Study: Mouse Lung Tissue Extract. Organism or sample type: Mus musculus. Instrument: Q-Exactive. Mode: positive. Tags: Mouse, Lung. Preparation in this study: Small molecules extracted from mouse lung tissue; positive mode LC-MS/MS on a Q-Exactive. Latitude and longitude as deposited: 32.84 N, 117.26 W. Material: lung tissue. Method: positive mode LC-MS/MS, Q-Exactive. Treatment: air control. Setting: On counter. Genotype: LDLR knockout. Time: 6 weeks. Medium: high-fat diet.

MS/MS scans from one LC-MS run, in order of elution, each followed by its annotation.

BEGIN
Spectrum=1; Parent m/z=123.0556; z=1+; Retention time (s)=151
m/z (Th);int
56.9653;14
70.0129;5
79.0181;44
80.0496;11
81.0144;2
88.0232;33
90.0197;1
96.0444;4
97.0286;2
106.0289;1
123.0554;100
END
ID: Ion C6H7N2O+, likely [M+H]+ of C6H6N2O; structure open. Likely class: Pyridines and derivatives.
Annotated peaks: 123.0554 C6H7N2O+ precursor; 96.0444 C5H6NO+ loss of HCN; 80.0496 C5H6N+ loss of HNCO; 79.0181 C5H3O+ loss of CH4N2
Chance of each structure for C6H6N2O [M+H]+: Nicotinamide, NC(=O)c1cccnc1, p=42%; other, p=58%

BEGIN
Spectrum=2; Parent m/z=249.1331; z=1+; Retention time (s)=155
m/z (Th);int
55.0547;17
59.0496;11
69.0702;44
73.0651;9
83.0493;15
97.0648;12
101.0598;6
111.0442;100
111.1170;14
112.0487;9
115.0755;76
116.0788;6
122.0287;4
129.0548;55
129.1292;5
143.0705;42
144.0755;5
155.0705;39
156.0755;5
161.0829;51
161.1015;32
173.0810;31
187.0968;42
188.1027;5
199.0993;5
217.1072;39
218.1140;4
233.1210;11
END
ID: Ion C11H21O6+, likely [M+H]+ of C11H20O6; structure open.
Annotated peaks: 217.1072 C10H17O5+ loss of CH4O; 187.0968 C9H15O4+ loss of C2H6O2; 173.0810 C8H13O4+ loss of C3H8O2; 155.0705 C8H11O3+ loss of C3H10O3; 143.0705 C7H11O3+; 129.0548 C6H9O3+; 115.0755 C6H11O2+; 111.1170 C8H15+; 111.0442 C6H7O2+; 101.0598 C5H9O2+; 97.0648 C6H9O+; 83.0493 C5H7O+; 73.0651 C4H9O+; 69.0702 C5H9+; 59.0496 C3H7O+; 55.0547 C4H7+
Chance of each structure for C11H20O6 [M+H]+: 6-O-[2-(2-hydroxyethoxy)ethyl] 1-O-methyl hexanedioate, COC(=O)CCCCC(=O)OCCOCCO (in silico), p=7%; O=C(O)CCCCCC(=O)OCCOCCO (in silico), p=4%; COCCOC(=O)CCCCC(=O)OCCO (in silico), p=3%; other, p=86%

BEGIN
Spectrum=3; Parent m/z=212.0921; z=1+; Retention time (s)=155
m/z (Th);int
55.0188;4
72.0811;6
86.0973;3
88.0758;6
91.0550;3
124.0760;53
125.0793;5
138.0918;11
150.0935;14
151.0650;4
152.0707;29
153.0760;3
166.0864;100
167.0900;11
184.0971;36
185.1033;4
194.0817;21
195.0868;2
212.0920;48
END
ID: Ion C10H14NO4+, likely [M+H]+ of C10H13NO4; structure open.
Annotated peaks: 212.0920 C10H14NO4+ precursor; 194.0817 C10H12NO3+ loss of H2O; 184.0971 C9H14NO3+ loss of CO; 166.0864 C9H12NO2+ loss of CH2O2; 152.0707 C8H10NO2+ loss of C2H4O2; 138.0918 C8H12NO+ loss of C2H2O3; 124.0760 C7H10NO+ loss of C3H4O3; 88.0758 C4H10NO+; 72.0811 C4H10N+

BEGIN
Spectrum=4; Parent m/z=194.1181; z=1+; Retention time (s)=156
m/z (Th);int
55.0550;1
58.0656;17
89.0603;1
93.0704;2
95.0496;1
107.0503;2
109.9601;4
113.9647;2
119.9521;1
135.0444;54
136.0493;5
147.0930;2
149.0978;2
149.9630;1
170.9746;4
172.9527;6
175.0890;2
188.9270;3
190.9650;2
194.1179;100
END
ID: Composition C11H16NO2+; not identified further.
Annotated peaks: 194.1179 C11H16NO2+ precursor; 135.0444 C8H7O2+ loss of C3H9N; 58.0656 C3H8N+
Chance of each structure for C11H16NO2 [M]+: (4-carboxyphenyl)methyl-trimethylazanium, C[N+](C)(C)Cc1ccc(C(=O)O)cc1, p=15%; C[N+](C)(C)CC(=O)c1ccc(O)cc1 (in silico), p=7%; other, p=78%

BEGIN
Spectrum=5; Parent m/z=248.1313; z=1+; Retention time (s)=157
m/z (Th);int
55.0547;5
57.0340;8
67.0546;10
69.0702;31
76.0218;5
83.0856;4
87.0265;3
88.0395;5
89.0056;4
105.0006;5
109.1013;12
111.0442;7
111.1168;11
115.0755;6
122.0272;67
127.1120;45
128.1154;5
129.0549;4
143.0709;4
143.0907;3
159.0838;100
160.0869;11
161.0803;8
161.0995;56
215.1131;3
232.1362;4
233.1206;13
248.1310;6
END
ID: Ion C11H22NO3S+, likely [M+H]+ of C11H21NO3S; structure open. Likely class: Carboxylic acids and derivatives.
Annotated peaks: 248.1310 C11H22NO3S+ precursor; 161.0995 C8H17OS+ loss of C3H5NO2; 159.0838 C8H15OS+ loss of C3H7NO2; 127.1120 C8H15O+; 122.0272 C3H8NO2S+; 115.0755 C6H11O2+; 111.1168 C8H15+; 111.0442 C6H7O2+; 109.1013 C8H13+; 105.0006 C3H5O2S+; 88.0395 C3H6NO2+; 76.0218 C2H6NS+; 69.0702 C5H9+; 67.0546 C5H7+; 57.0340 C3H5O+; 55.0547 C4H7+
Chance of each structure for C11H21NO3S [M+H]+: CCCCCC(=O)CCSCC(N)C(=O)O (in silico), p=16%; other, p=84%

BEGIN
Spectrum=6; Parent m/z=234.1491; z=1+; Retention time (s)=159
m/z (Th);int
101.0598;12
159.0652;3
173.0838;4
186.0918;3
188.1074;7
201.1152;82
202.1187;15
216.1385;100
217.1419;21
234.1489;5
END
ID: Composition C14H20NO2+; not identified further. Likely class: Indoles and derivatives.
Annotated peaks: 234.1489 C14H20NO2+ precursor; 216.1385 C14H18NO+ loss of H2O; 201.1152 C13H15NO+•; 188.1074 C12H14NO+ loss of C2H6O; 101.0598 C5H9O2+

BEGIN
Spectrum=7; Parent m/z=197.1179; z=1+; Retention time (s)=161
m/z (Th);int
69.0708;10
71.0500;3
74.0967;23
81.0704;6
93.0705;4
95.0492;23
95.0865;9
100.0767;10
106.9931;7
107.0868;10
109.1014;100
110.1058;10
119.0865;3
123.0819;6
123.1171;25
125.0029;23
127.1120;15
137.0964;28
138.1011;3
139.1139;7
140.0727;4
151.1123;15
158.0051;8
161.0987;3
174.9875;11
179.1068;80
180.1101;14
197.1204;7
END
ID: Best ion formula, uncertain: C11H17O3+.
Annotated peaks: 179.1068 C11H15O2+ loss of H2O; 151.1123 C10H15O+ loss of CH2O2; 137.0964 C9H13O+ loss of C2H4O2; 127.1120 C8H15O+ loss of C3H2O2; 123.1171 C9H15+ loss of C2H2O3; 109.1014 C8H13+ loss of C3H4O3; 107.0868 C8H11+ loss of C3H6O3; 95.0865 C7H11+; 95.0492 C6H7O+; 81.0704 C6H9+; 69.0708 C5H9+

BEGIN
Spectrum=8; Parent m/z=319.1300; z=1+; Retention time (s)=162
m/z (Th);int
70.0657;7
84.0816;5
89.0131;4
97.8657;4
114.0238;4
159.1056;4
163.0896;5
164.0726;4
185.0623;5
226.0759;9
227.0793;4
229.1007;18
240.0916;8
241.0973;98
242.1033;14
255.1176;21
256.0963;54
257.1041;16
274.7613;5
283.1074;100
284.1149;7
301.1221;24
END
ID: Ion C16H19N2O5+, likely [M+H]+ of C16H18N2O5; structure open.
Annotated peaks: 283.1074 C16H15N2O3+ loss of 2 H2O; 257.1041 C15H15NO3+•; 256.0963 C15H14NO3+ loss of CH5NO2; 241.0973 C14H13N2O2+ loss of C2H6O3; 84.0816 C5H10N+; 70.0657 C4H8N+
Chance of each structure for C16H18N2O5 [M+H]+: C=CC1=C(C)C(=O)NC1(O)C=C1NC(=O)C(CCC(=O)O)=C1C, p=19%; C=CC1=C(C)C(=O)NC1=CC1(O)NC(=O)C(CCC(=O)O)=C1C, p=8%; C=CC1=C(C)C(O)(C=C2NC(=O)C(CCC(=O)O)=C2C)NC1=O, p=6%; other, p=67%

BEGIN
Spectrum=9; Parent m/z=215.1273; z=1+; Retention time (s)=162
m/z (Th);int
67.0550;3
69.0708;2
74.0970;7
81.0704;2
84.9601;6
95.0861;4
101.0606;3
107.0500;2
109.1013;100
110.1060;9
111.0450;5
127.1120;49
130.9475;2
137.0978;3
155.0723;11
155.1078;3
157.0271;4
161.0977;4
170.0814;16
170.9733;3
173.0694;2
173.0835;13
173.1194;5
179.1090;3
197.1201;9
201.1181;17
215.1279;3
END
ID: Composition C11H19O4+; not identified further. Another ion of the same compound would help confirm this.
Annotated peaks: 215.1279 C11H19O4+ precursor; 127.1120 C8H15O+ loss of C3H4O3; 111.0450 C6H7O2+; 109.1013 C8H13+

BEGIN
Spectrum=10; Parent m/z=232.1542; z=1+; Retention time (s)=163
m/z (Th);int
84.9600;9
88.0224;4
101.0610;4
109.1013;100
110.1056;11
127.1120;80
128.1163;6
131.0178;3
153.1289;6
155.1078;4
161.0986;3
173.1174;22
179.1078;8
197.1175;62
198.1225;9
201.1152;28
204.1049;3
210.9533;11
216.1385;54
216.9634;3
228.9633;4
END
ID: Composition C11H22NO4+; not identified further. Another ion of the same compound would help confirm this.
Annotated peaks: 197.1175 C11H17O3+ loss of H2O + NH3; 179.1078 C11H15O2+ loss of 2 H2O + NH3; 173.1174 C9H17O3+ loss of C2H5NO; 155.1078 C9H15O2+ loss of C2H7NO2; 127.1120 C8H15O+; 109.1013 C8H13+

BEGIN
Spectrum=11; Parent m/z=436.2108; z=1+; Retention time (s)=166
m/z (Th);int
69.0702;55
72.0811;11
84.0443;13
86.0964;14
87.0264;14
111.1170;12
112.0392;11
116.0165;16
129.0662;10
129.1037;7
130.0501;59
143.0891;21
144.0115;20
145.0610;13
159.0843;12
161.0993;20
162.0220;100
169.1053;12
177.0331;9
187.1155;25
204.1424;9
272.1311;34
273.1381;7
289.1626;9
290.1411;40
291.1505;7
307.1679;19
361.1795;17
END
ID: Ion C18H34N3O7S+, likely [M+H]+ of C18H33N3O7S; structure open. Likely class: Carboxylic acids and derivatives.
Annotated peaks: 361.1795 C16H29N2O5S+ loss of C2H5NO2; 307.1679 C13H27N2O4S+; 272.1311 C13H22NO3S+; 204.1424 C10H22NOS+; 187.1155 C10H19OS+; 169.1053 C10H17S+; 162.0220 C5H8NO3S+; 161.0993 C8H17OS+; 159.0843 C8H15OS+; 145.0610 C5H9N2O3+; 144.0115 C5H6NO2S+; 143.0891 C8H15S+; 130.0501 C5H8NO3+; 129.0662 C5H9N2O2+; 116.0165 C4H6NOS+; 112.0392 C5H6NO2+; 111.1170 C8H15+; 87.0264 C4H7S+; 86.0964 C5H12N+; 84.0443 C4H6NO+; 72.0811 C4H10N+; 69.0702 C5H9+

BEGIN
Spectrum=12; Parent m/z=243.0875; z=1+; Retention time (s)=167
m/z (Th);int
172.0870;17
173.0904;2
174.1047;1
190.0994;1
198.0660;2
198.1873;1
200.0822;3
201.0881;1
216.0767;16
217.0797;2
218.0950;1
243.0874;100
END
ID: lumichrome, C12H10N4O2, [M+H]+, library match (level 2). SMILES Cc1cc2nc3nc(O)nc(O)c3nc2cc1C. Belongs to Organoheterocyclic compounds / Pteridines and derivatives.
Annotated peaks: 243.0874 C12H11N4O2+ precursor; 216.0767 C11H10N3O2+ loss of HCN; 200.0822 C11H10N3O+ loss of HNCO; 198.0660 C11H8N3O+ loss of CH3NO; 172.0870 C10H10N3+ loss of C2HNO2

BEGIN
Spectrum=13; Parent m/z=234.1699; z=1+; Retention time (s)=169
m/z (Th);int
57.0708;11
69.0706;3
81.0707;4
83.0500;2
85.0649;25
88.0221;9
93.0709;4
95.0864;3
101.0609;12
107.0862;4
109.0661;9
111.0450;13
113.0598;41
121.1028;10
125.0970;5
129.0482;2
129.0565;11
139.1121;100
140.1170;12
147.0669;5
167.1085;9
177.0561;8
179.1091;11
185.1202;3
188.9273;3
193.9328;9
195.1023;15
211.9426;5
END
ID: Ion C11H24NO4+, likely [M+NH4]+ of C11H20O4; structure open.
Annotated peaks: 139.1121 C9H15O+ loss of C2H9NO3; 125.0970 C8H13O+; 113.0598 C6H9O2+; 111.0450 C6H7O2+; 107.0862 C8H11+; 101.0609 C5H9O2+; 93.0709 C7H9+; 85.0649 C5H9O+; 57.0708 C4H9+

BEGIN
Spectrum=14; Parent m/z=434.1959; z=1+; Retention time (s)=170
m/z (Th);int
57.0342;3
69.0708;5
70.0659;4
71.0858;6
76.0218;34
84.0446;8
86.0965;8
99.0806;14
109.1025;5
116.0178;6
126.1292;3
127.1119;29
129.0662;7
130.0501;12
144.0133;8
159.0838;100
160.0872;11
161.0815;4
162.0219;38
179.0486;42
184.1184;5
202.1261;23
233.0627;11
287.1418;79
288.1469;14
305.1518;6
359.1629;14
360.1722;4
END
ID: Ion C18H32N3O7S+, likely [M+H]+ of C18H31N3O7S; structure open. Likely class: Carboxylic acids and derivatives.
Annotated peaks: 359.1629 C16H27N2O5S+ loss of C2H5NO2; 305.1518 C13H25N2O4S+; 287.1418 C13H23N2O3S+; 233.0627 C13H13O2S+; 202.1261 C10H20NOS+; 162.0219 C5H8NO3S+; 159.0838 C8H15OS+; 144.0133 CH6NO7+; 130.0501 C5H8NO3+; 129.0662 C5H9N2O2+; 127.1119 C8H15O+; 99.0806 C6H11O+; 86.0965 C5H12N+; 84.0446 C4H6NO+; 76.0218 C2H6NS+; 71.0858 C5H11+; 69.0708 C5H9+
Chance of each structure for C18H31N3O7S [M+H]+: CCCCCC(=O)CCSCC(NC(=O)CCC(N)C(=O)O)C(=O)NCC(=O)O (in silico), p=21%; other, p=79%

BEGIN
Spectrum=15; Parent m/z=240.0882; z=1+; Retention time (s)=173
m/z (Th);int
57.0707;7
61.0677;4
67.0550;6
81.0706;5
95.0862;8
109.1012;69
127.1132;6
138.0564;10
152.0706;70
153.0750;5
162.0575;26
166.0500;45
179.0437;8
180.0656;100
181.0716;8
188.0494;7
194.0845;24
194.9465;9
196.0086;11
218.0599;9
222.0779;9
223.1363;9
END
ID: Composition C11H14NO5+; not identified further.
Annotated peaks: 222.0779 C11H12NO4+ loss of H2O; 180.0656 C9H10NO3+ loss of C2H4O2; 166.0500 C8H8NO3+ loss of C3H6O2; 152.0706 C8H10NO2+ loss of C3H4O3; 109.1012 C8H13+; 95.0862 C7H11+; 81.0706 C6H9+; 67.0550 C5H7+; 57.0707 C4H9+

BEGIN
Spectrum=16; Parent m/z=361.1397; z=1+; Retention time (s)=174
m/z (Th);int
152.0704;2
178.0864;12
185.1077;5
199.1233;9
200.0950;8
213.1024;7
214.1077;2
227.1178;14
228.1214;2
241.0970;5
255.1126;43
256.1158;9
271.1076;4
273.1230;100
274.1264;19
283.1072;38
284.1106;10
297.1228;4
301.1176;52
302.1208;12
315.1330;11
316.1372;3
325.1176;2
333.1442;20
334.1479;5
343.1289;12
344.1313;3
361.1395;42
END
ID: Ion C18H21N2O6+, likely [M+H]+ of C18H20N2O6; structure open.
Annotated peaks: 361.1395 C18H21N2O6+ precursor; 343.1289 C18H19N2O5+ loss of H2O; 333.1442 C17H21N2O5+ loss of CO; 315.1330 C17H19N2O4+ loss of CH2O2; 301.1176 C16H17N2O4+ loss of C2H4O2; 283.1072 C16H15N2O3+ loss of C2H6O3; 273.1230 C15H17N2O3+ loss of C3H4O3; 271.1076 C15H15N2O3+ loss of C3H6O3; 255.1126 C15H15N2O2+; 241.0970 C14H13N2O2+; 227.1178 C14H15N2O+; 213.1024 C13H13N2O+; 199.1233 C13H15N2+; 185.1077 C12H13N2+; 178.0864 C10H12NO2+
Chance of each structure for C18H20N2O6 [M+H]+: CC1=C(CCC(=O)O)C(=Cc2[nH]c(C=O)c(C)c2CCC(=O)O)NC1=O (in silico), p=9%; Cc1c(-c2[nH]c(C=O)c(CCC(=O)O)c2C)[nH]c(C=O)c1CCC(=O)O (in silico), p=3%; Cc1c(C=O)[nH]c(-c2[nH]c(C=O)c(C)c2CCC(=O)O)c1CCC(=O)O (in silico), p=3%; other, p=85%

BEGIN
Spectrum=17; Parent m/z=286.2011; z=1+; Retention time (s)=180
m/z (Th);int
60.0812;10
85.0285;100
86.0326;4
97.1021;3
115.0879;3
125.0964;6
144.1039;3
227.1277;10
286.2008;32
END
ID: Composition C15H28NO4+; not identified further. Likely class: Fatty Acyls.
Annotated peaks: 286.2008 C15H28NO4+ precursor; 227.1277 C12H19O4+ loss of C3H9N; 125.0964 C8H13O+; 85.0285 C4H5O2+; 60.0812 C3H10N+

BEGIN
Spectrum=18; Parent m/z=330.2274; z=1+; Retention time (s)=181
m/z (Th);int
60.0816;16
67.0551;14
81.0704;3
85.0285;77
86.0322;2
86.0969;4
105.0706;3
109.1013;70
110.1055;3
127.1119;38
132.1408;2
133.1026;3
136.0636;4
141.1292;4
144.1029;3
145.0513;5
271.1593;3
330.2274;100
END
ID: [M+H]+ of CAR 10:1;O, C17H31NO5 (rule-based lipid annotation). Only the carbons, unsaturation and extra oxygens of the chain are known.
Annotated peaks: 330.2274 C17H32NO5+ precursor; 144.1029 C7H14NO2+; 127.1119 C8H15O+; 109.1013 C8H13+; 105.0706 C8H9+; 86.0969 C5H12N+; 85.0285 C4H5O2+; 67.0551 C5H7+; 60.0816 C3H10N+

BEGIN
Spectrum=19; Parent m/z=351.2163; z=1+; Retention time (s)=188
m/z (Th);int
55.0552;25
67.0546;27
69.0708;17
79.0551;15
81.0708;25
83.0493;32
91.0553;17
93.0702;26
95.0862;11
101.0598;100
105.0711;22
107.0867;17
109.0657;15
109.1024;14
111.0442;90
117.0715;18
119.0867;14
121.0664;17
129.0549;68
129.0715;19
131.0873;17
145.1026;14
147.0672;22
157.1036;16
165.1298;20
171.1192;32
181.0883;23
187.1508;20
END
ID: Level 2: C20H30O5 | [M+H]+ | CCC=CCC(O)C=CC1C(O)CC2OC(=CCCCC(=O)O)CC21. (Organic acids and derivatives > Hydroxy acids and derivatives).
Annotated peaks: 129.0549 C6H9O3+; 119.0867 C9H11+; 111.0442 C6H7O2+; 107.0867 C8H11+; 105.0711 C8H9+; 101.0598 C5H9O2+; 95.0862 C7H11+; 93.0702 C7H9+; 91.0553 C7H7+; 83.0493 C5H7O+; 81.0708 C6H9+; 79.0551 C6H7+; 69.0708 C5H9+ (piece *CC=CCC); 67.0546 C5H7+; 55.0552 C4H7+ (piece *C=CCC)

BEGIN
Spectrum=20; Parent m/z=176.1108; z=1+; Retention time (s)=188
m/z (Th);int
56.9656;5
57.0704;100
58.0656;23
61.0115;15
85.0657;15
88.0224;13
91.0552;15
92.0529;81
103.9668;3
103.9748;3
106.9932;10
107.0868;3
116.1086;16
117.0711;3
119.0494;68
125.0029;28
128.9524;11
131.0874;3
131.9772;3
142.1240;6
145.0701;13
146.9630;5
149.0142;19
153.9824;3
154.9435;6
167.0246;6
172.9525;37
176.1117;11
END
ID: Ion C8H18NOS+, likely [M+H]+ of C8H17NOS; structure open.
Annotated peaks: 176.1117 C8H18NOS+ precursor; 92.0529 C3H10NS+ loss of C5H8O; 91.0552 C7H7+ loss of CH11NOS; 88.0224 C3H6NS+ loss of C5H12O; 85.0657 C5H9O+ loss of C3H9NS; 61.0115 C2H5S+; 58.0656 C3H8N+; 57.0704 C4H9+
Chance of each structure for C8H17NOS [M+H]+: N-methyl-N-(2-sulfanylethyl)pentanamide, CCCCC(=O)N(C)CCS, p=9%; CCC(C)C(=O)N(C)CCS (in silico), p=5%; other, p=86%
